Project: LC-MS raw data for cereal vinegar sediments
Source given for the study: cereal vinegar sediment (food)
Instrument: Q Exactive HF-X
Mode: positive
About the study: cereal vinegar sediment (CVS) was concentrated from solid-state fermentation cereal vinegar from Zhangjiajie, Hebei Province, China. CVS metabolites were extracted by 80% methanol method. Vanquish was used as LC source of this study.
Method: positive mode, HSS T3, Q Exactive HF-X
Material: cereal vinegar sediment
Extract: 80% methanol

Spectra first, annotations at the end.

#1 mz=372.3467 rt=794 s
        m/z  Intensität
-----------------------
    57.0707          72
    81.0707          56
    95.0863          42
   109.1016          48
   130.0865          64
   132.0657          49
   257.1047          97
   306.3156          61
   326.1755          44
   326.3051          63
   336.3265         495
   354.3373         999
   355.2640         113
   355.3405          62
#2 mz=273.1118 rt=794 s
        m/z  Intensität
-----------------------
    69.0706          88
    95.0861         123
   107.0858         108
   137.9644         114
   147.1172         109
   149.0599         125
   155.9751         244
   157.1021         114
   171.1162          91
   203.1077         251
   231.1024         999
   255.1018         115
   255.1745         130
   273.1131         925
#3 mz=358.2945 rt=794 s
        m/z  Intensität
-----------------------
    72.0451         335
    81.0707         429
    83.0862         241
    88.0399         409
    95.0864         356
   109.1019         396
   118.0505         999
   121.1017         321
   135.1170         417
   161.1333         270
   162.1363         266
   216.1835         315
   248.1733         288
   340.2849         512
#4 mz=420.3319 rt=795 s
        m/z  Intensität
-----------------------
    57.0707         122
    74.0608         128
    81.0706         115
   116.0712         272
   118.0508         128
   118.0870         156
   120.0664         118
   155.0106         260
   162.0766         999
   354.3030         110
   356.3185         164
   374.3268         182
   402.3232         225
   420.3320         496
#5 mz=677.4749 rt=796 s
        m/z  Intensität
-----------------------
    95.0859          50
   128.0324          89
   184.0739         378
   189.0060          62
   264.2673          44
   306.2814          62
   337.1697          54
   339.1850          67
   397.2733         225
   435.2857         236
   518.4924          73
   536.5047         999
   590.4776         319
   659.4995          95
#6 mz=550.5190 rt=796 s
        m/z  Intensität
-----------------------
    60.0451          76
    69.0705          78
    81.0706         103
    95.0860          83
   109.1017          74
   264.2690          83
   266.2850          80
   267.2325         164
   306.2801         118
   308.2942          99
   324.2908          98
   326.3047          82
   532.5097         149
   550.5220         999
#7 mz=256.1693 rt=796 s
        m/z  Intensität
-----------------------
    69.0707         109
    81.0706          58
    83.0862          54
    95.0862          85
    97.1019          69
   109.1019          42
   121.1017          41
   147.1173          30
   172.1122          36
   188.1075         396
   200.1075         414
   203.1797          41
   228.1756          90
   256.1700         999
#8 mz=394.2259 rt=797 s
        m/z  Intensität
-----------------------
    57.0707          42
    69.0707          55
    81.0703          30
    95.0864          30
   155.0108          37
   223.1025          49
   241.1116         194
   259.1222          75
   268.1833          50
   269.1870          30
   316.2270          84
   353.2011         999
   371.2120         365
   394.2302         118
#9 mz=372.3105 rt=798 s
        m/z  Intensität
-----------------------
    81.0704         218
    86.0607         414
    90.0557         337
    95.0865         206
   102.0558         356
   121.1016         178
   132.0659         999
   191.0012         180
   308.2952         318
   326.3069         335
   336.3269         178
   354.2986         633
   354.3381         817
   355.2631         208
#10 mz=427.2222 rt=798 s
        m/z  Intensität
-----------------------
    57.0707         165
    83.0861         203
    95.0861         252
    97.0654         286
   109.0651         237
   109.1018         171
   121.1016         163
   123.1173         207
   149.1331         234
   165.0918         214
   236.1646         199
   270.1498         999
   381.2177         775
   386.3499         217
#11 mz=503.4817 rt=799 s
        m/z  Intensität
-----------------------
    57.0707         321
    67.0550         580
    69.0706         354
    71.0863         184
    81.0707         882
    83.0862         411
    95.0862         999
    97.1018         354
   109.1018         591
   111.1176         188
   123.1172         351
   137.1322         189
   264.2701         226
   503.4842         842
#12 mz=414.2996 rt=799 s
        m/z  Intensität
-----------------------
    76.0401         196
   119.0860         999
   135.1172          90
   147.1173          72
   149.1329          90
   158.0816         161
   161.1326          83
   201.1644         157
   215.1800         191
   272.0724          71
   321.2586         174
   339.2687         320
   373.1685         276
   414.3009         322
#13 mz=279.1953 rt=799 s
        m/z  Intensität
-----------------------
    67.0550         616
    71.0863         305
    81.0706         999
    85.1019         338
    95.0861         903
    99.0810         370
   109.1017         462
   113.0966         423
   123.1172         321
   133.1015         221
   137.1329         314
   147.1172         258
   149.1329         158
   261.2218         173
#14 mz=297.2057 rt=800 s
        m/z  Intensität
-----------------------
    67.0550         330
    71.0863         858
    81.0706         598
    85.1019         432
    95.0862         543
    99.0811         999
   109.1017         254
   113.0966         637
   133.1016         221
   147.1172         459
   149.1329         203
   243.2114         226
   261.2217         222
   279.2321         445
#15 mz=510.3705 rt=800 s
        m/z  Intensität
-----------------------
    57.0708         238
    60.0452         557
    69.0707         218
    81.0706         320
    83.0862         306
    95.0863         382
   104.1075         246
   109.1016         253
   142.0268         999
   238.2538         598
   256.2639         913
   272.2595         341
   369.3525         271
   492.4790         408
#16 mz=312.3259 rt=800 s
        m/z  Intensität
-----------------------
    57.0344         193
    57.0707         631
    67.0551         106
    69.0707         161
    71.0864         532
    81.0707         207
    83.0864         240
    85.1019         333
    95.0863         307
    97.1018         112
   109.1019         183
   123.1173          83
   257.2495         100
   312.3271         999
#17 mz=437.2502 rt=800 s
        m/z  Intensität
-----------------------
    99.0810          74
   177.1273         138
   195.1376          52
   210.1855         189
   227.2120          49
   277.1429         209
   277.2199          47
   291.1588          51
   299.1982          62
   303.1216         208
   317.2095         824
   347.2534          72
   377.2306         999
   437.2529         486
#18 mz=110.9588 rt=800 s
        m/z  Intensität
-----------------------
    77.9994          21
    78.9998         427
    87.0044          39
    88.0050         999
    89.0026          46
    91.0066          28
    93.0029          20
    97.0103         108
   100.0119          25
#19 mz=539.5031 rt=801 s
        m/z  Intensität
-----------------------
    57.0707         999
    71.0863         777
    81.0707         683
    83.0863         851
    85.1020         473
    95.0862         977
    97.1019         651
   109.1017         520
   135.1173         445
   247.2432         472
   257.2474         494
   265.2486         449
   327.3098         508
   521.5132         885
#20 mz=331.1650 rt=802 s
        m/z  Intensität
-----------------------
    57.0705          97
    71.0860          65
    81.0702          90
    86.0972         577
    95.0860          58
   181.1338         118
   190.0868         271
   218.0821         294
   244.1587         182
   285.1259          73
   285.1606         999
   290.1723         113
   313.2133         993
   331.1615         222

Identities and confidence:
1 (372.3467): C22H46NO3+; most likely C22H45NO3 as [M+H]+. No structure assigned.
Peak formulas, by exact mass: 57.0707 = C4H9+; 81.0707 = C6H9+; 95.0863 = C7H11+; 109.1016 = C8H13+; 130.0865 = C6H12NO2+; 132.0657 = C5H10NO3+; 336.3265 = C22H42NO+; 354.3373 = C22H44NO2+
2 (273.1118): Composition C16H17O4+; not identified further.
Peak formulas, by exact mass: 69.0706 = C5H9+; 95.0861 = C7H11+; 107.0858 = C8H11+; 149.0599 = C9H9O2+; 157.1021 = C12H13+; 203.1077 = C13H15O2+; 231.1024 = C14H15O3+; 255.1018 = C16H15O3+; 273.1131 = C16H17O4+ precursor
3 (358.2945): Best ion formula, uncertain: C20H40NO4+.
Peak formulas, by exact mass: 72.0451 = C3H6NO+; 81.0707 = C6H9+; 83.0862 = C6H11+; 88.0399 = C3H6NO2+; 95.0864 = C7H11+; 109.1019 = C8H13+; 118.0505 = C4H8NO3+; 121.1017 = C9H13+; 135.1170 = C10H15+; 161.1333 = C12H17+; 340.2849 = C20H38NO3+
4 (420.3319): C22H46NO6+; most likely C22H45NO6 as [M+H]+. No structure assigned.
Chance of each structure for C22H45NO6 [M+H]+: CCCCCCCCCCCCCCC(O)C(O)C(CO)NC(C(=O)O)C(C)O (in silico): 18%; something else: 82%
Peak formulas, by exact mass: 57.0707 = C4H9+; 74.0608 = C3H8NO+; 81.0706 = C6H9+; 116.0712 = C5H10NO2+; 118.0508 = C4H8NO3+; 118.0870 = C5H12NO2+; 120.0664 = C4H10NO3+; 162.0766 = C6H12NO4+; 354.3030 = C21H40NO3+; 356.3185 = C21H42NO3+; 374.3268 = C21H44NO4+; 402.3232 = C22H44NO5+; 420.3320 = C22H46NO6+ precursor
5 (677.4749): Unknown.
6 (550.5190): [M+H]+ of Cer 18:1;O2/17:1, C35H67NO3 (rule-based lipid annotation).
Peak formulas, by exact mass: 60.0451 = C2H6NO+; 69.0705 = C5H9+; 81.0706 = C6H9+; 95.0860 = C7H11+; 109.1017 = C8H13+; 264.2690 = C18H34N+; 266.2850 = C18H36N+; 267.2325 = C17H31O2+; 306.2801 = C20H36NO+; 324.2908 = C20H38NO2+; 532.5097 = C35H66NO2+; 550.5220 = C35H68NO3+ precursor
7 (256.1693): Composition C17H22NO+; not identified further.
Peak formulas, by exact mass: 69.0707 = C5H9+; 81.0706 = C6H9+; 83.0862 = C6H11+; 95.0862 = C7H11+; 97.1019 = C7H13+; 109.1019 = C8H13+; 121.1017 = C9H13+; 147.1173 = C11H15+; 172.1122 = C12H14N+; 188.1075 = C12H14NO+; 200.1075 = C13H14NO+; 228.1756 = C16H22N+; 256.1700 = C17H22NO+ precursor
8 (394.2259): Unassigned.
9 (372.3105): Composition C21H42NO4+; not identified further.
Peak formulas, by exact mass: 81.0704 = C6H9+; 86.0607 = C4H8NO+; 90.0557 = C3H8NO2+; 95.0865 = C7H11+; 102.0558 = C4H8NO2+; 121.1016 = C9H13+; 132.0659 = C5H10NO3+; 308.2952 = C20H38NO+; 326.3069 = C20H40NO2+
10 (427.2222): C24H31N2O5+; most likely C24H30N2O5 as [M+H]+. No structure assigned.
Peak formulas, by exact mass: 57.0707 = C4H9+; 83.0861 = C6H11+; 95.0861 = C7H11+; 97.0654 = C6H9O+; 109.0651 = C7H9O+; 109.1018 = C8H13+; 121.1016 = C9H13+; 123.1173 = C9H15+; 149.1331 = C11H17+; 165.0918 = C10H13O2+; 236.1646 = C14H22NO2+; 270.1498 = C17H20NO2+; 381.2177 = C23H29N2O3+
11 (503.4817): Best ion formula, uncertain: C34H63O2+.
Peak formulas, by exact mass: 57.0707 = C4H9+; 67.0550 = C5H7+; 69.0706 = C5H9+; 71.0863 = C5H11+; 81.0707 = C6H9+; 83.0862 = C6H11+; 95.0862 = C7H11+; 97.1018 = C7H13+; 109.1018 = C8H13+; 111.1176 = C8H15+; 123.1172 = C9H15+; 137.1322 = C10H17+; 503.4842 = C34H63O2+ precursor
12 (414.2996): Composition C26H40NO3+; not identified further. Likely class: Steroids and steroid derivatives.
Peak formulas, by exact mass: 76.0401 = C2H6NO2+; 119.0860 = C9H11+; 135.1172 = C10H15+; 147.1173 = C11H15+; 149.1329 = C11H17+; 158.0816 = C7H12NO3+; 161.1326 = C12H17+; 201.1644 = C15H21+; 215.1800 = C16H23+; 321.2586 = C24H33+; 339.2687 = C24H35O+; 414.3009 = C26H40NO3+ precursor
13 (279.1953): Composition C17H27O3+; not identified further.
Peak formulas, by exact mass: 67.0550 = C5H7+; 71.0863 = C5H11+; 81.0706 = C6H9+; 85.1019 = C6H13+; 95.0861 = C7H11+; 99.0810 = C6H11O+; 109.1017 = C8H13+; 113.0966 = C7H13O+; 123.1172 = C9H15+; 133.1015 = C10H13+; 137.1329 = C10H17+; 147.1172 = C11H15+; 149.1329 = C11H17+
14 (297.2057): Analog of FA 18:3;O; mass difference +1.9793, +O -CH2. 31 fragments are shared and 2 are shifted. Formula C17H28O4, [M+H]+. The formula is firmer than the structure.
Peak formulas, by exact mass: 67.0550 = C5H7+; 71.0863 = C5H11+; 81.0706 = C6H9+; 85.1019 = C6H13+; 95.0862 = C7H11+; 99.0811 = C6H11O+; 109.1017 = C8H13+; 113.0966 = C7H13O+; 133.1016 = C10H13+; 147.1172 = C11H15+; 149.1329 = C11H17+
15 (510.3705): Composition C29H53NO4P+; not identified further. Likely class: Steroids and steroid derivatives.
Peak formulas, by exact mass: 57.0708 = C4H9+; 60.0452 = C2H6NO+; 69.0707 = C5H9+; 81.0706 = C6H9+; 83.0862 = C6H11+; 95.0863 = C7H11+; 104.1075 = C5H14NO+; 109.1016 = C8H13+; 142.0268 = C2H9NO4P+; 238.2538 = C16H32N+; 256.2639 = C16H34NO+; 369.3525 = C27H45+
16 (312.3259): Composition C20H42NO+; not identified further.
Peak formulas, by exact mass: 57.0344 = C3H5O+; 57.0707 = C4H9+; 67.0551 = C5H7+; 69.0707 = C5H9+; 71.0864 = C5H11+; 81.0707 = C6H9+; 83.0864 = C6H11+; 85.1019 = C6H13+; 95.0863 = C7H11+; 97.1018 = C7H13+; 109.1019 = C8H13+; 123.1173 = C9H15+; 312.3271 = C20H42NO+ precursor
17 (437.2502): C22H38NaO7+; most likely C22H38O7 as [M+Na]+. No structure assigned.
Peak formulas, by exact mass: 99.0810 = C6H11O+; 177.1273 = C12H17O+; 277.1429 = C14H22NaO4+; 291.1588 = C15H24NaO4+; 317.2095 = C18H30NaO3+; 377.2306 = C20H34NaO5+; 437.2529 = C22H38NaO7+ precursor
18 (110.9588): No confident match or formula.
19 (539.5031): Composition C34H67O4+; not identified further.
Peak formulas, by exact mass: 57.0707 = C4H9+; 71.0863 = C5H11+; 81.0707 = C6H9+; 83.0863 = C6H11+; 85.1020 = C6H13+; 95.0862 = C7H11+; 97.1019 = C7H13+; 109.1017 = C8H13+; 135.1173 = C10H15+; 247.2432 = C18H31+
20 (331.1650): Composition C18H23N2O4+; not identified further. Likely class: Carboxylic acids and derivatives.
Peak formulas, by exact mass: 57.0705 = C4H9+; 71.0860 = C5H11+; 81.0702 = C6H9+; 86.0972 = C5H12N+; 95.0860 = C7H11+; 181.1338 = C10H17N2O+; 190.0868 = C11H12NO2+; 218.0821 = C12H12NO3+; 244.1587 = C15H20N2O+•; 285.1606 = C17H21N2O2+
